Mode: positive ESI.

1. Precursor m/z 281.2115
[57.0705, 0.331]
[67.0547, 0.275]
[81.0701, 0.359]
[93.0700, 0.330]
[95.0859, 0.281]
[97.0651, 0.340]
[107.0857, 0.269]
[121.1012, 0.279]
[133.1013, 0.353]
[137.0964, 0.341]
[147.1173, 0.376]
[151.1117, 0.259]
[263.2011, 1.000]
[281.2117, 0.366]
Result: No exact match. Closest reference: FA 18:2;O3 ([M+H-2H2O]+ 293.2111), shifted by -12.0000 (-C). That gives C17H29O3+. The link is tentative. RT 505 s.
Assigned peaks: m/z 57.0705 C4H9+ | m/z 67.0547 C5H7+ | m/z 81.0701 C6H9+ | m/z 93.0700 C7H9+ | m/z 95.0859 C7H11+ | m/z 97.0651 C6H9O+ | m/z 107.0857 C8H11+ | m/z 121.1012 C9H13+ | m/z 133.1013 C10H13+ | m/z 137.0964 C9H13O+ | m/z 147.1173 C11H15+ | m/z 151.1117 C10H15O+ | m/z 263.2011 C17H27O2+ | m/z 281.2117 precursor

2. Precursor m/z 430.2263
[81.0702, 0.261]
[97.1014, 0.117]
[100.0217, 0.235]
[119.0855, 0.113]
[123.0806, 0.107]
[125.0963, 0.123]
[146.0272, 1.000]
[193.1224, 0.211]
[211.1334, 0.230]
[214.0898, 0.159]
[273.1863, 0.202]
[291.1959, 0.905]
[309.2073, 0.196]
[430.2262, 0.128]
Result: Likely formula C21H35NO6S ([M+H]+, ion C21H36NO6S+). (p = 0.76). RT 497 s.
Assigned peaks: m/z 81.0702 C6H9+ | m/z 97.1014 C7H13+ | m/z 100.0217 C4H6NS+ | m/z 119.0855 C9H11+ | m/z 123.0806 C8H11O+ | m/z 125.0963 C8H13O+ | m/z 146.0272 C5H8NO2S+ | m/z 193.1224 C12H17O2+ | m/z 211.1334 C12H19O3+ | m/z 214.0898 C10H16NO2S+ | m/z 291.1959 C18H27O3+ | m/z 309.2073 C18H29O4+ | m/z 430.2262 precursor

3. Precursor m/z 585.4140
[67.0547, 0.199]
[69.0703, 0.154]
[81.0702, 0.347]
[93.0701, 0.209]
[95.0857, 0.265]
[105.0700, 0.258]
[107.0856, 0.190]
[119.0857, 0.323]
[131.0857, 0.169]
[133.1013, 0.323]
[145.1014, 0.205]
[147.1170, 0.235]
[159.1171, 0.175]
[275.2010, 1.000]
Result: Composition C36H57O6+; not identified further. (p = 0.94). RT 522 s.
Assigned peaks: m/z 67.0547 C5H7+ | m/z 69.0703 C5H9+ | m/z 81.0702 C6H9+ | m/z 93.0701 C7H9+ | m/z 95.0857 C7H11+ | m/z 105.0700 C8H9+ | m/z 107.0856 C8H11+ | m/z 119.0857 C9H11+ | m/z 131.0857 C10H11+ | m/z 133.1013 C10H13+ | m/z 145.1014 C11H13+ | m/z 147.1170 C11H15+ | m/z 159.1171 C12H15+ | m/z 275.2010 C18H27O2+

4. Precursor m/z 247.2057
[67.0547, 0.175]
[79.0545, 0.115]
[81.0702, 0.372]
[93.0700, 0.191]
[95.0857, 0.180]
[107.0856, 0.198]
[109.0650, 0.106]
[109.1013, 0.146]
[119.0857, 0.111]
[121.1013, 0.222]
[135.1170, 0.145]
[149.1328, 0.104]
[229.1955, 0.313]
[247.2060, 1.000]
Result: Composition C17H27O+; not identified further. (p = 1.00). RT 520 s.
Assigned peaks: m/z 67.0547 C5H7+ | m/z 79.0545 C6H7+ | m/z 81.0702 C6H9+ | m/z 93.0700 C7H9+ | m/z 95.0857 C7H11+ | m/z 107.0856 C8H11+ | m/z 109.0650 C7H9O+ | m/z 109.1013 C8H13+ | m/z 119.0857 C9H11+ | m/z 121.1013 C9H13+ | m/z 135.1170 C10H15+ | m/z 149.1328 C11H17+ | m/z 229.1955 C17H25+ | m/z 247.2060 precursor

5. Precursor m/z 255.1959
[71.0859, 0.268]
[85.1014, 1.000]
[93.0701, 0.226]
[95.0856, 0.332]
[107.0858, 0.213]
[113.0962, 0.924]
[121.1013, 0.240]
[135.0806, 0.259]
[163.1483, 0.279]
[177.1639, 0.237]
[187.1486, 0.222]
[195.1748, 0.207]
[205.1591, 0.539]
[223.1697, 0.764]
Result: Composition C15H27O3+; not identified further. (p = 1.00). RT 504 s.
Assigned peaks: m/z 71.0859 C5H11+ | m/z 85.1014 C6H13+ | m/z 93.0701 C7H9+ | m/z 95.0856 C7H11+ | m/z 107.0858 C8H11+ | m/z 113.0962 C7H13O+ | m/z 121.1013 C9H13+ | m/z 135.0806 C9H11O+ | m/z 163.1483 C12H19+ | m/z 177.1639 C13H21+ | m/z 187.1486 C14H19+ | m/z 195.1748 C13H23O+ | m/z 205.1591 C14H21O+ | m/z 223.1697 C14H23O2+

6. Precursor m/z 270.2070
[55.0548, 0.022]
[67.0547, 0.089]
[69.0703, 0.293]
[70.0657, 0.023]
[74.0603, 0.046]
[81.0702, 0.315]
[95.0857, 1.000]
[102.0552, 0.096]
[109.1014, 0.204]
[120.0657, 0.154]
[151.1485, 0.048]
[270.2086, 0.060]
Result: Likely formula C15H27NO3 ([M+H]+, ion C15H28NO3+). (p = 0.91). RT 508 s.
Assigned peaks: m/z 67.0547 C5H7+ | m/z 69.0703 C5H9+ | m/z 74.0603 C3H8NO+ | m/z 81.0702 C6H9+ | m/z 95.0857 C7H11+ | m/z 102.0552 C4H8NO2+ | m/z 109.1014 C8H13+ | m/z 120.0657 C4H10NO3+ | m/z 151.1485 C11H19+ | m/z 270.2086 precursor

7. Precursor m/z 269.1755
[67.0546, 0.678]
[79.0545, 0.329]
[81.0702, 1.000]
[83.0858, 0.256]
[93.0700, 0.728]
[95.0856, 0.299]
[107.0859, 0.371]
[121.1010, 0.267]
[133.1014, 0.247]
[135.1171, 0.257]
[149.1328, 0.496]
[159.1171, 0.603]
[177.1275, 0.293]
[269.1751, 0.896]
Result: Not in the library, but it fragments like MG 18:3 offset by -84.0939 = -C6H12. That gives C15H24O4 ([M+H]+). Suggests C6H12 fewer (shorter chain). The scaffold is a hypothesis. RT 513 s.
Assigned peaks: m/z 67.0546 C5H7+ | m/z 79.0545 C6H7+ | m/z 81.0702 C6H9+ | m/z 83.0858 C6H11+ | m/z 93.0700 C7H9+ | m/z 95.0856 C7H11+ | m/z 107.0859 C8H11+ | m/z 121.1010 C9H13+ | m/z 133.1014 C10H13+ | m/z 135.1171 C10H15+ | m/z 149.1328 C11H17+ | m/z 159.1171 C12H15+ | m/z 177.1275 C12H17O+ | m/z 269.1751 precursor

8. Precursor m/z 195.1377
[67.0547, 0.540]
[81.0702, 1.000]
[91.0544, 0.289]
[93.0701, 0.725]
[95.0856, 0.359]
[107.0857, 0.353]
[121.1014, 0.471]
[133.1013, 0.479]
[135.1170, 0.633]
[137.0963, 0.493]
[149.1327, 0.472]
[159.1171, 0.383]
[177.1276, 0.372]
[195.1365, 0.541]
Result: Unknown. RT 505 s.

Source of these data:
Source: Bacteroides thetaiotaomicron
Mass spectrometer: Q Exactive
This injection: treatment: Lettuce extract; medium: PSB; strain: VPI-5482; method: C18 reverse phase, positive mode, Q Exactive; time: 72 h; extract: C18 SPE, methanol-water (1:1)
Study: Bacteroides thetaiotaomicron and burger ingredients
